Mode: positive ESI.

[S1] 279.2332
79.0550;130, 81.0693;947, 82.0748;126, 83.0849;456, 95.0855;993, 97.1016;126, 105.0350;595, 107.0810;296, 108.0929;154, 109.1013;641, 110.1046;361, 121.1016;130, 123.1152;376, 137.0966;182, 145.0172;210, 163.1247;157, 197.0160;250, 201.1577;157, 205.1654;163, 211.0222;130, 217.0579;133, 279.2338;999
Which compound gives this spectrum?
Composition C18H31O2+; not identified further. RT = 5.1 min.
Annotated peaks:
  279.2338 precursor
  137.0966 C9H13O+
  121.1016 C9H13+
  109.1013 C8H13+
  97.1016 C7H13+
  95.0855 C7H11+
  83.0849 C6H11+
  81.0693 C6H9+
  79.0550 C6H7+

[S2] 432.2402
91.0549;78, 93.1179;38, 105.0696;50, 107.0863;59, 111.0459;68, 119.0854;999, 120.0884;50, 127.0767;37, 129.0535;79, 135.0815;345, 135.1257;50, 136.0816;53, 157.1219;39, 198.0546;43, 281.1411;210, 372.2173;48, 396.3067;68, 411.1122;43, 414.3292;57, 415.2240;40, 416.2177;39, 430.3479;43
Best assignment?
Composition C24H34NO6+; not identified further. RT = 4.5 min.
Annotated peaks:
  372.2173 C22H30NO4+ (C2H4O2 lost)
  281.1411 C18H19NO2+•
  135.0815 C9H11O+
  119.0854 C9H11+
  107.0863 C8H11+
  105.0696 C8H9+
  91.0549 C7H7+

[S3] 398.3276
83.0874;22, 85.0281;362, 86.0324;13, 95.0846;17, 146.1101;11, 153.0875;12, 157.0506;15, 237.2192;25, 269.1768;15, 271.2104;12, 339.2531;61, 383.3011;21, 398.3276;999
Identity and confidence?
Composition C23H44NO4+; not identified further. Likely class: Fatty Acyls. RT = 5.0 min.
Annotated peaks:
  398.3276 precursor
  339.2531 C20H35O4+ (C3H9N lost)
  269.1768 C15H25O4+
  157.0506 C7H9O4+
  85.0281 C4H5O2+

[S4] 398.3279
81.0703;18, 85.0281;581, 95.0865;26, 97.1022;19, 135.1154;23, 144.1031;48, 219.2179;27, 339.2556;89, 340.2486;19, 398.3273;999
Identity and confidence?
Lipid: CAR 16:1 (C23H43NO4, [M+H]+). The chain is known only by its carbons and double bonds. RT = 5.0 min.
Annotated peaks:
  398.3273 precursor
  339.2556 C20H35O4+ (C3H9N lost)
  144.1031 C7H14NO2+
  95.0865 C7H11+
  85.0281 C4H5O2+

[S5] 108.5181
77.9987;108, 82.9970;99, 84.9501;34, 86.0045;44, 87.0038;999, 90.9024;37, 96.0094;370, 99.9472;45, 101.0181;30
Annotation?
Not annotated. RT = 5.0 min

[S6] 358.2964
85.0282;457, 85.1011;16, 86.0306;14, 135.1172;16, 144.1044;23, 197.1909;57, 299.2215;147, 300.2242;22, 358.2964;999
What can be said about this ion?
Composition C20H40NO4+; not identified further. Likely class: Fatty Acyls. RT = 4.4 min.
Annotated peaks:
  358.2964 precursor
  299.2215 C17H31O4+ (C3H9N lost)
  197.1909 C13H25O+
  85.0282 C4H5O2+

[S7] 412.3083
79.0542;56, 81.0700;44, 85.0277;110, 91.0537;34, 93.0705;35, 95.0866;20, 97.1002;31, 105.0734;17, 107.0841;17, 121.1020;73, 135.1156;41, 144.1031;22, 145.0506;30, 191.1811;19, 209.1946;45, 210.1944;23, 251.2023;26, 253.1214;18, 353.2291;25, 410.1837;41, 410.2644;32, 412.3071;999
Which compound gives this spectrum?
acylcarnitine; CAR 16:2;O; C23H41NO5; [M+H]+. RT = 4.4 min.
Annotated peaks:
  412.3071 precursor
  251.2023 C16H27O2+
  191.1811 C14H23+
  145.0506 C6H9O4+
  144.1031 C7H14NO2+
  121.1020 C9H13+
  95.0866 C7H11+
  93.0705 C7H9+
  91.0537 C7H7+
  81.0700 C6H9+
  79.0542 C6H7+

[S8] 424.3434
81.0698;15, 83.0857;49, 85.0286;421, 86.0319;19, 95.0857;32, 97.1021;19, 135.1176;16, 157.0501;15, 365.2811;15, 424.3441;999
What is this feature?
Composition C25H46NO4+; not identified further. Likely class: Fatty Acyls. RT = 5.2 min.
Annotated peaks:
  424.3441 precursor
  97.1021 C7H13+
  95.0857 C7H11+
  85.0286 C4H5O2+
  83.0857 C6H11+

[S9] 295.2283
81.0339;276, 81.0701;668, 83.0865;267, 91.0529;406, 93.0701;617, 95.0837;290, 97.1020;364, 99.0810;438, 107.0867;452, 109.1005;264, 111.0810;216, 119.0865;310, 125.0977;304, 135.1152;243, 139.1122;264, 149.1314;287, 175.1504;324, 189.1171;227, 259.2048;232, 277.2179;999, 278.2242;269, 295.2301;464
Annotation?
Composition C18H31O3+; not identified further. RT = 4.6 min.
Annotated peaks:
  295.2301 precursor
  277.2179 C18H29O2+ (H2O lost)
  139.1122 C9H15O+
  119.0865 C9H11+
  111.0810 C7H11O+
  107.0867 C8H11+
  99.0810 C6H11O+
  97.1020 C7H13+
  93.0701 C7H9+
  83.0865 C6H11+
  81.0701 C6H9+
  81.0339 C5H5O+

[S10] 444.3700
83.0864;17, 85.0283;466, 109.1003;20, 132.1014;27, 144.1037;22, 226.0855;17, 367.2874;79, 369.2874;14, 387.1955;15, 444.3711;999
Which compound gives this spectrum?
acylcarnitine; CAR 18:0;O; C25H49NO5; [M+H]+. RT = 4.5 min.
Annotated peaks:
  444.3711 precursor
  367.2874 C22H39O4+ (C3H11NO lost)
  85.0283 C4H5O2+

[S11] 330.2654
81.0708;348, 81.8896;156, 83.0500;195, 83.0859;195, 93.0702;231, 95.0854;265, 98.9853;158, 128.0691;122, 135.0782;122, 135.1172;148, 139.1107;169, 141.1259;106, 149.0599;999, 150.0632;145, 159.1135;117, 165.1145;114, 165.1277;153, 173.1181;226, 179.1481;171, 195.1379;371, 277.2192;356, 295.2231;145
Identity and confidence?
Composition C18H36NO4+; not identified further. RT = 4.6 min.
Annotated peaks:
  173.1181 C9H17O3+
  165.1277 C11H17O+
  149.0599 C9H9O2+
  135.1172 C10H15+
  95.0854 C7H11+
  93.0702 C7H9+
  83.0859 C6H11+
  83.0500 C5H7O+
  81.0708 C6H9+

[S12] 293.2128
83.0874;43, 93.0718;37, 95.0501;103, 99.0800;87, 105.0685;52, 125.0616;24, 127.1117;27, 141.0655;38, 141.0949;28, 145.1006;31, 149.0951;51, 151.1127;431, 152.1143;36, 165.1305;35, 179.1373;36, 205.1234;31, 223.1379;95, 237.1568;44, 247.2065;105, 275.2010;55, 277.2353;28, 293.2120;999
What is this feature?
Composition C18H29O3+; not identified further. RT = 4.9 min.
Annotated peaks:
  293.2120 precursor
  275.2010 C18H27O2+ (H2O lost)
  247.2065 C17H27O+ (CH2O2 lost)
  205.1234 C13H17O2+ (C5H12O lost)
  151.1127 C10H15O+
  127.1117 C8H15O+
  99.0800 C6H11O+
  95.0501 C6H7O+

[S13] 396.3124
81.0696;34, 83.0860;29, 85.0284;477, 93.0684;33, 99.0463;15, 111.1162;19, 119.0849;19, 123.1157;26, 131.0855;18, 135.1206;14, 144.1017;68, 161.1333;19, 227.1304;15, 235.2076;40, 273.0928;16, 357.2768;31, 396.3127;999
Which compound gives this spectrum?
Composition C23H42NO4+; not identified further. RT = 4.6 min.
Annotated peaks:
  396.3127 precursor
  235.2076 C16H27O+
  144.1017 C7H14NO2+
  85.0284 C4H5O2+
  83.0860 C6H11+
  81.0696 C6H9+

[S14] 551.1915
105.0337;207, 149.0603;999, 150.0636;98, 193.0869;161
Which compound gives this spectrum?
Composition C30H31O10+; not identified further. Likely class: Benzene and substituted derivatives. RT = 5.4 min.
Annotated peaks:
  193.0869 C11H13O3+
  149.0603 C9H9O2+
  105.0337 C7H5O+

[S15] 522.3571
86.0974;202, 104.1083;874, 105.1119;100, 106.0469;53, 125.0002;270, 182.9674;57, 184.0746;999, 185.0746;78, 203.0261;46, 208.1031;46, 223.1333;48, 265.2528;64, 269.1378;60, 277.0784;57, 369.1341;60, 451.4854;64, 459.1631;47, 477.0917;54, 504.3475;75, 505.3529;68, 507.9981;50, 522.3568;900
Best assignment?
Fragments are those of a lysophosphatidylcholine. Mass fits LPC 18:1, C26H52NO7P, as [M+H]+. RT = 5.4 min.
Annotated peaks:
  522.3568 precursor
  504.3475 C26H51NO6P+ (H2O lost)
  265.2528 C18H33O+
  223.1333 C13H19O3+
  184.0746 C5H15NO4P+
  125.0002 C2H6O4P+
  104.1083 C5H14NO+
  86.0974 C5H12N+

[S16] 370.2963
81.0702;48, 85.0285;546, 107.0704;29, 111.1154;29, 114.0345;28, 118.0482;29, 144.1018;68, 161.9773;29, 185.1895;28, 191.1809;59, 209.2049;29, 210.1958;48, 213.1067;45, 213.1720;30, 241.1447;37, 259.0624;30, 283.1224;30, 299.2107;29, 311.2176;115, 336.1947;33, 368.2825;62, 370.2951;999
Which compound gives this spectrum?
Composition C21H40NO4+; not identified further. RT = 4.4 min.
Annotated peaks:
  370.2951 precursor
  241.1447 C13H21O4+
  191.1809 C14H23+
  144.1018 C7H14NO2+
  107.0704 C4H11O3+
  85.0285 C4H5O2+
  81.0702 C6H9+

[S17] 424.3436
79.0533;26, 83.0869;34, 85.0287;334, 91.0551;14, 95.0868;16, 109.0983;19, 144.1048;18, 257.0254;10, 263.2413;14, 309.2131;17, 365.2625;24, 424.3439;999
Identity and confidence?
Composition C25H46NO4+; not identified further. RT = 5.2 min.
Annotated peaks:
  424.3439 precursor
  95.0868 C7H11+
  91.0551 C7H7+
  85.0287 C4H5O2+

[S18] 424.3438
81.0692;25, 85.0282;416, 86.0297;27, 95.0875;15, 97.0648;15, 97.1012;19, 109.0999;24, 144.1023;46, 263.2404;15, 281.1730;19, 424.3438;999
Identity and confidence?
[M+H]+ of CAR 18:2, C25H45NO4 (rule-based lipid annotation). RT = 5.2 min.
Annotated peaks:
  424.3438 precursor
  144.1023 C7H14NO2+
  97.1012 C7H13+
  85.0282 C4H5O2+

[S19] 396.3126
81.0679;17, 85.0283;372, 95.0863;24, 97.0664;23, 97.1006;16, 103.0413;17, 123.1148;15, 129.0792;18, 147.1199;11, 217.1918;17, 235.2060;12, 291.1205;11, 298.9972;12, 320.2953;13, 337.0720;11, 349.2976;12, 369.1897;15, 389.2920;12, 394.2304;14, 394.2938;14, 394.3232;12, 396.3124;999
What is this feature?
Composition C23H42NO4+; not identified further. Likely class: Fatty Acyls. RT = 4.7 min.
Annotated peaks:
  396.3124 precursor
  97.1006 C7H13+
  95.0863 C7H11+
  85.0283 C4H5O2+

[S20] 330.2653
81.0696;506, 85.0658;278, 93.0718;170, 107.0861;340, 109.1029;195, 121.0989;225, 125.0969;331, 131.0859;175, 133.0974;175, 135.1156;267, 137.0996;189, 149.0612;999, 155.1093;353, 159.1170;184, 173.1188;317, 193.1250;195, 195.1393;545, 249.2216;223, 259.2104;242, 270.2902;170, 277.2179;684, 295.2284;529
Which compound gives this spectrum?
Composition C18H36NO4+; not identified further. RT = 4.6 min.
Annotated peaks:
  295.2284 C18H31O3+ (H2O + NH3 lost)
  277.2179 C18H29O2+ (2 H2O + NH3 lost)
  249.2216 C17H29O+ (CH7NO3 lost)
  173.1188 C9H17O3+
  159.1170 C12H15+
  149.0612 C9H9O2+
  131.0859 C10H11+
  125.0969 C8H13O+
  107.0861 C8H11+
  85.0658 C5H9O+
  81.0696 C6H9+

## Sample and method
Sample origin: Homo sapiens
MS platform: maXis
Treatment: antibiotic use: Never
Material: stool
Cesarean delivery: No
Extract: 90% ethanol
Clinical group: rotavirus vaccine responder
Dataset: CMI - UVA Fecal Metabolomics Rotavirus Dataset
